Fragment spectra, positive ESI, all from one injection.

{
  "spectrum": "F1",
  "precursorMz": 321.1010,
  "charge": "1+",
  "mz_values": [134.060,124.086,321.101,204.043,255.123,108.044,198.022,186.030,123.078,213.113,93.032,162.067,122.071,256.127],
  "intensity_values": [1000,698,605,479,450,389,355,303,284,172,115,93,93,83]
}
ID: Putatively N4-Acetylsulfamethazine (C14H16N4O3S, [M+H]+): CC(=O)Nc1ccc(S(=O)(=O)Nc2nc(C)cc(C)n2)cc1. Elutes at 3.4 min.
Peak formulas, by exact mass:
  m/z 321.101 C14H17N4O3S+ precursor
  m/z 255.123 C14H15N4O+ loss of H2O2S
  m/z 213.113 C12H13N4+
  m/z 204.043 C6H10N3O3S+
  m/z 186.030 C11H6O3+•
  m/z 134.060 C8H8NO+ (*c1ccc(NC(C)=O)cc1)
  m/z 124.086 C6H10N3+ (*Nc1nc(C)cc(C)n1)
  m/z 123.078 C6H9N3+•
  m/z 122.071 C6H8N3+ (*Nc1nc(C)cc(C)n1)
  m/z 108.044 C6H6NO+
  m/z 93.032 C6H5O+

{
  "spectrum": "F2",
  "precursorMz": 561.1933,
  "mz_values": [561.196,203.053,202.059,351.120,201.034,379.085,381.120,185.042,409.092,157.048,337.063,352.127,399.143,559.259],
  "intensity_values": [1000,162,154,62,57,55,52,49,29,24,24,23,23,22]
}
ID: Unknown. Elutes at 3.6 min.

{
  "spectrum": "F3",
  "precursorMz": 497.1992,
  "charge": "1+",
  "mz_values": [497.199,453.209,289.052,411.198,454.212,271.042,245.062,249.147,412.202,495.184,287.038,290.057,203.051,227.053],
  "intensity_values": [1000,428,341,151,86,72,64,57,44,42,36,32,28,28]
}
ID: C22H34NaO11+; most likely C22H34O11 as [M+Na]+. No structure assigned. Elutes at 3.6 min.
Peak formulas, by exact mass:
  m/z 497.199 C22H34NaO11+ precursor
  m/z 453.209 C21H34NaO9+ loss of CO2
  m/z 411.198 C19H32NaO8+ loss of C3H2O3
  m/z 289.052 C9H14NaO9+
  m/z 287.038 C11H11O9+
  m/z 271.042 C9H12NaO8+
  m/z 249.147 C15H21O3+
  m/z 245.062 C8H14NaO7+
  m/z 227.053 C10H11O6+
  m/z 203.051 C6H12NaO6+

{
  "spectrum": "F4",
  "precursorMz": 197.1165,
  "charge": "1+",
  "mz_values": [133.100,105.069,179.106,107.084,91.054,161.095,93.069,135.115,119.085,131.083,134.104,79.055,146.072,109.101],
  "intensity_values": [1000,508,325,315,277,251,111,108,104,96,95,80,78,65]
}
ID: C11H16O3, seen as [M+H]+. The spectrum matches Loliolide, CC1(C)CC(O)CC2(C)OC(=O)C=C12 (MSI level 2). (Organoheterocyclic compounds > Benzofurans). Elutes at 3.7 min.
Peak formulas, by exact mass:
  m/z 179.106 C11H15O2+ loss of H2O
  m/z 161.095 C11H13O+ loss of 2 H2O
  m/z 135.115 C10H15+ loss of CH2O3
  m/z 133.100 C10H13+ loss of CH2O2 + H2O
  m/z 119.085 C9H11+ loss of C2H6O3
  m/z 109.101 C8H13+ loss of C3H4O3
  m/z 107.084 C8H11+ loss of C3H6O3
  m/z 105.069 C8H9+ loss of C3H8O3
  m/z 93.069 C7H9+
  m/z 91.054 C7H7+

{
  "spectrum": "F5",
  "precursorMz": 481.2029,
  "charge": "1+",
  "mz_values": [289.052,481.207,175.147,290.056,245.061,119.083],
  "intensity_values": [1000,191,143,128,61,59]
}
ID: C22H34NaO10+; most likely C22H34O10 as [M+Na]+. No structure assigned. Elutes at 4.1 min.
Peak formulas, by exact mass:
  m/z 481.207 C22H34NaO10+ precursor
  m/z 289.052 C9H14NaO9+
  m/z 175.147 C13H19+

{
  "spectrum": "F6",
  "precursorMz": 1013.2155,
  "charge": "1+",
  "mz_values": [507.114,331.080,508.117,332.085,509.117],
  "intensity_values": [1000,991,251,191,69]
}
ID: The ion is C46H45O26+. Elutes at 4.2 min.
Peak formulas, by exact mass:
  m/z 331.080 C17H15O7+

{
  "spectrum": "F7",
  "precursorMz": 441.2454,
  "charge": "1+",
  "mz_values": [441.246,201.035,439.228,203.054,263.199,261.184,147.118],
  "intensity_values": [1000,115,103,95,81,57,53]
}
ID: C21H38NaO8+; most likely C21H38O8 as [M+Na]+. No structure assigned. Elutes at 4.2 min.
Peak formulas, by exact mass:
  m/z 441.246 C21H38NaO8+ precursor
  m/z 263.199 C17H27O2+
  m/z 203.054 C8H11O6+
  m/z 201.035 C6H10NaO6+

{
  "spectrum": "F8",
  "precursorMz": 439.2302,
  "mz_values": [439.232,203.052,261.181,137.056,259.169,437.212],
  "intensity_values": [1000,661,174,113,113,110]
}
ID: No confident match or formula. Elutes at 4.4 min.

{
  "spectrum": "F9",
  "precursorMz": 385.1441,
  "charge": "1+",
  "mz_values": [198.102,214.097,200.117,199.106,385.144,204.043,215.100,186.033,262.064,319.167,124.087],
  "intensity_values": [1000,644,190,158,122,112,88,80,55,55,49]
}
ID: C18H21N6O2S+; most likely C18H20N6O2S as [M+H]+. No structure assigned. Elutes at 4.9 min.
Peak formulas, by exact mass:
  m/z 385.144 C18H21N6O2S+ precursor
  m/z 262.064 C12H12N3O2S+
  m/z 214.097 C12H12N3O+
  m/z 200.117 C12H14N3+
  m/z 198.102 C12H12N3+
  m/z 124.087 C6H10N3+
Structure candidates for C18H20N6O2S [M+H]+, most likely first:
  Cc1cc(C)nc(Nc2ccc(S(=O)(=O)Nc3nc(C)cc(C)n3)cc2)n1 (in silico), p=0.23
  none of these, p=0.77

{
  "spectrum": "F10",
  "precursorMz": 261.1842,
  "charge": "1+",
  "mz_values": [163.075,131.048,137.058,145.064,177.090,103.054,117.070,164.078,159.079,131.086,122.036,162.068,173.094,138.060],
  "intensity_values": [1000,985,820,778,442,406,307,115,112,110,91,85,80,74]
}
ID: The ion is C17H25O2+. Class: Phenols. Elutes at 5.6 min.
Peak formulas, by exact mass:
  m/z 177.090 C11H13O2+ loss of C6H12
  m/z 173.094 C12H13O+ loss of C5H12O
  m/z 163.075 C10H11O2+ loss of C7H14
  m/z 159.079 C11H11O+
  m/z 145.064 C10H9O+
  m/z 137.058 C8H9O2+
  m/z 131.086 C10H11+
  m/z 131.048 C9H7O+
  m/z 117.070 C9H9+
  m/z 103.054 C8H7+

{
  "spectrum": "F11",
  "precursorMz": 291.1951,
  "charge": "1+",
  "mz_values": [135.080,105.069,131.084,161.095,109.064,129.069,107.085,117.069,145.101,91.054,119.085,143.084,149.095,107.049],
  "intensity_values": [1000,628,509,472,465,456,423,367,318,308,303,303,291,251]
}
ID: The ion is C18H27O3+. Elutes at 5.6 min.
Peak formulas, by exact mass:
  m/z 161.095 C11H13O+
  m/z 149.095 C10H13O+
  m/z 145.101 C11H13+
  m/z 143.084 C11H11+
  m/z 135.080 C9H11O+
  m/z 131.084 C10H11+
  m/z 129.069 C10H9+
  m/z 119.085 C9H11+
  m/z 117.069 C9H9+
  m/z 109.064 C7H9O+
  m/z 107.085 C8H11+
  m/z 107.049 C7H7O+
  m/z 105.069 C8H9+
  m/z 91.054 C7H7+

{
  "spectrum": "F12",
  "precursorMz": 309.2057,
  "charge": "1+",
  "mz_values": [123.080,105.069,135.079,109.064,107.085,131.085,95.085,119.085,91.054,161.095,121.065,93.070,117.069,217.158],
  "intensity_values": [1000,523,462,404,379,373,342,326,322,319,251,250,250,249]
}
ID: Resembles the [M+H-H2O]+ spectrum of FA 18:4+1O (CCC=CCC1C(=O)C=CC1CCCCCCCC(=O)O, m/z 275.2006); the precursor differs by +H2O2. That gives C18H29O4+. Reads as two hydroxyls across a double bond. The formula is firmer than the structure. Elutes at 5.6 min.
Peak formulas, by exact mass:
  m/z 161.095 C11H13O+
  m/z 135.079 C9H11O+
  m/z 131.085 C10H11+
  m/z 123.080 C8H11O+
  m/z 121.065 C8H9O+
  m/z 119.085 C9H11+
  m/z 117.069 C9H9+
  m/z 109.064 C7H9O+
  m/z 107.085 C8H11+
  m/z 105.069 C8H9+
  m/z 95.085 C7H11+
  m/z 93.070 C7H9+
  m/z 91.054 C7H7+

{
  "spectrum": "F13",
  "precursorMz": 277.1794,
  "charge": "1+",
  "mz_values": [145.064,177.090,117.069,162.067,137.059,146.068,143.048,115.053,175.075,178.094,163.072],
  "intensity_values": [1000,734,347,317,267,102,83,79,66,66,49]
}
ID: Level 2: 6-Gingerol | C17H26O4 | [M+H-H2O]+ | CCCCCC(O)CC(=O)CCc1ccc(O)c(OC)c1. Elutes at 5.7 min.
Peak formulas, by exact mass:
  m/z 177.090 C11H13O2+
  m/z 175.075 C11H11O2+
  m/z 162.067 C10H10O2+•
  m/z 145.064 C10H9O+
  m/z 143.048 C10H7O+
  m/z 137.059 C8H9O2+
  m/z 117.069 C9H9+
  m/z 115.053 C9H7+

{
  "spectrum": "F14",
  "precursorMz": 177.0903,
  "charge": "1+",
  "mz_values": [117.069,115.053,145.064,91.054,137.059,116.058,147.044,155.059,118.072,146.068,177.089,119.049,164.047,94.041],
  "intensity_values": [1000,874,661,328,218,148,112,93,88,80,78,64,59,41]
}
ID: The ion is C11H13O2+. Elutes at 5.7 min.
Peak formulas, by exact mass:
  m/z 177.089 C11H13O2+ precursor
  m/z 147.044 C9H7O2+ loss of C2H6
  m/z 145.064 C10H9O+ loss of CH4O
  m/z 137.059 C8H9O2+ loss of C3H4
  m/z 119.049 C8H7O+ loss of C3H6O
  m/z 117.069 C9H9+ loss of C2H4O2
  m/z 115.053 C9H7+ loss of C2H6O2
  m/z 91.054 C7H7+ loss of C4H6O2

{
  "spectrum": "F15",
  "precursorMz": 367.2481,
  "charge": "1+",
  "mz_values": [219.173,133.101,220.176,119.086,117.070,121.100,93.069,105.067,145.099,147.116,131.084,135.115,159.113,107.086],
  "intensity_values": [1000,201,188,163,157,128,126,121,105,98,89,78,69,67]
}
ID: The ion is C21H35O5+. Elutes at 6.5 min.
Peak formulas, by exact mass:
  m/z 219.173 C15H23O+
  m/z 147.116 C11H15+
  m/z 133.101 C10H13+
  m/z 131.084 C10H11+
  m/z 121.100 C9H13+
  m/z 119.086 C9H11+
  m/z 117.070 C9H9+
  m/z 107.086 C8H11+
  m/z 93.069 C7H9+

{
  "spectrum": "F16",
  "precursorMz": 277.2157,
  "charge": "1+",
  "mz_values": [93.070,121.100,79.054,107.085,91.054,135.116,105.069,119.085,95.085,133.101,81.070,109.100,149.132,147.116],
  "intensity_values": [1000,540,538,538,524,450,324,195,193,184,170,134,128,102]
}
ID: The ion is C18H29O2+. Elutes at 6.7 min.
Peak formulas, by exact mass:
  m/z 149.132 C11H17+
  m/z 147.116 C11H15+
  m/z 135.116 C10H15+
  m/z 133.101 C10H13+
  m/z 121.100 C9H13+
  m/z 119.085 C9H11+
  m/z 109.100 C8H13+
  m/z 107.085 C8H11+
  m/z 105.069 C8H9+
  m/z 95.085 C7H11+
  m/z 93.070 C7H9+
  m/z 91.054 C7H7+
  m/z 81.070 C6H9+
  m/z 79.054 C6H7+

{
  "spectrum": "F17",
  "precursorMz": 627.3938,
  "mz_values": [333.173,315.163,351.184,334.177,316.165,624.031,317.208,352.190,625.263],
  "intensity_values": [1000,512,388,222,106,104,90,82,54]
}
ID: No confident match or formula. Elutes at 6.7 min.

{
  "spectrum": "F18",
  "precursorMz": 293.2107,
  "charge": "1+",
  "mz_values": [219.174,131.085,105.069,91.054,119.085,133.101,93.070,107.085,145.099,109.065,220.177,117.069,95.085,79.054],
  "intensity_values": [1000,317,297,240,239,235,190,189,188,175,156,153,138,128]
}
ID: Level 3: related to the [M+H-H2O]+ ion of Walleminone, C=C1CC(O)C(O)C(C)C(=O)CC2C1CC2(C)C, with +C3H6O (+58.0419 Da). That gives C18H29O3+. Treat the relationship as a lead only. Elutes at 6.9 min.
Peak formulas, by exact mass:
  m/z 219.174 C15H23O+ loss of C3H6O2
  m/z 145.099 C11H13+
  m/z 133.101 C10H13+
  m/z 131.085 C10H11+
  m/z 119.085 C9H11+
  m/z 117.069 C9H9+
  m/z 109.065 C7H9O+
  m/z 107.085 C8H11+
  m/z 105.069 C8H9+
  m/z 95.085 C7H11+
  m/z 93.070 C7H9+
  m/z 91.054 C7H7+
  m/z 79.054 C6H7+

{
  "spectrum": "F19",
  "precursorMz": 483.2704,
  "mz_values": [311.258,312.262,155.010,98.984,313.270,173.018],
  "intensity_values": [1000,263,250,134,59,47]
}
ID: No confident match or formula. Elutes at 6.9 min.

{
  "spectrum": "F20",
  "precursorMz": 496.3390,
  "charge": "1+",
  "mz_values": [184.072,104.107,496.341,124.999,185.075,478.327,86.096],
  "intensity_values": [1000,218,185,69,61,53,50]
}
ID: Lipid: LPC 16:0 (C24H50NO7P, [M+H]+). Elutes at 7.0 min.
Peak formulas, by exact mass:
  m/z 496.341 C24H51NO7P+ precursor
  m/z 478.327 C24H49NO6P+ loss of H2O
  m/z 184.072 C5H15NO4P+
  m/z 124.999 C2H6O4P+
  m/z 104.107 C5H14NO+
  m/z 86.096 C5H12N+

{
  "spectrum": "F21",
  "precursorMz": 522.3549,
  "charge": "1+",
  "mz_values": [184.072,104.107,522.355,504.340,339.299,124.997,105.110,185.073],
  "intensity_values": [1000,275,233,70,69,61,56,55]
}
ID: lysophosphatidylcholine; LPC 18:1; C26H52NO7P; [M+H]+. Elutes at 7.2 min.
Peak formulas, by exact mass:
  m/z 522.355 C26H53NO7P+ precursor
  m/z 184.072 C5H15NO4P+
  m/z 104.107 C5H14NO+

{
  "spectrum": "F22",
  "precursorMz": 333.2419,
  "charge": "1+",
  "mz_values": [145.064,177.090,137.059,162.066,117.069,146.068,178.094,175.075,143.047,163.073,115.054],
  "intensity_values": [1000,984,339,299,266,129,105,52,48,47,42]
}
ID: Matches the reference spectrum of 10-Gingerol. Formula C21H34O4, ion [M+H-H2O]+, structure c1(CCC(=O)CC(O)CCCCCCCCC)ccc(O)c(OC)c1. Chain isomers are possible. Compound class: Benzenoids > Phenols. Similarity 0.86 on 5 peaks. Elutes at 7.3 min.
Peak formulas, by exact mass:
  m/z 177.090 C11H13O2+
  m/z 162.066 C10H10O2+•
  m/z 145.064 C10H9O+
  m/z 137.059 C8H9O2+
  m/z 117.069 C9H9+

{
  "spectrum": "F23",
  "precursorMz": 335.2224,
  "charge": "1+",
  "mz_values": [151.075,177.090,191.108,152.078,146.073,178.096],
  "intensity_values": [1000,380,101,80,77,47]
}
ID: The ion is C20H31O4+. Elutes at 7.5 min.
Peak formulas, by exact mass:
  m/z 177.090 C11H13O2+
  m/z 151.075 C9H11O2+

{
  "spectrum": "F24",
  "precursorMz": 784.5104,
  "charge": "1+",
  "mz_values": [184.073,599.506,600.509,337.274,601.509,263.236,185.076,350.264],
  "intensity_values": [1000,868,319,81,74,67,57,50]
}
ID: C42H75NO10P+; most likely C42H74NO10P as [M+H]+. No structure assigned. Class: Glycerophospholipids. Elutes at 7.8 min.
Peak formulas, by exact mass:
  m/z 263.236 C18H31O+
  m/z 184.073 C5H15NO4P+

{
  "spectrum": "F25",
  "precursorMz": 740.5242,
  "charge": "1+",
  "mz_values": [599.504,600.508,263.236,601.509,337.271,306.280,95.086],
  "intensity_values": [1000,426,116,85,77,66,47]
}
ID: [M+H]+ of PE 36:4, C41H74NO8P (rule-based lipid annotation). Elutes at 7.9 min.
Peak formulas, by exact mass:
  m/z 337.271 C21H37O3+
  m/z 263.236 C18H31O+

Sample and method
Source given for the study: food metagenome
Acquired on: maXis
Run details: material: alfalfa hay; extract: ethanol-water (19:1); food source: plant; method: C18 reverse phase UHPLC, maXis Impact HD, ESI positive, LC-MS/MS
Title: GFOP - Food - Italy - Italy plate1
Repository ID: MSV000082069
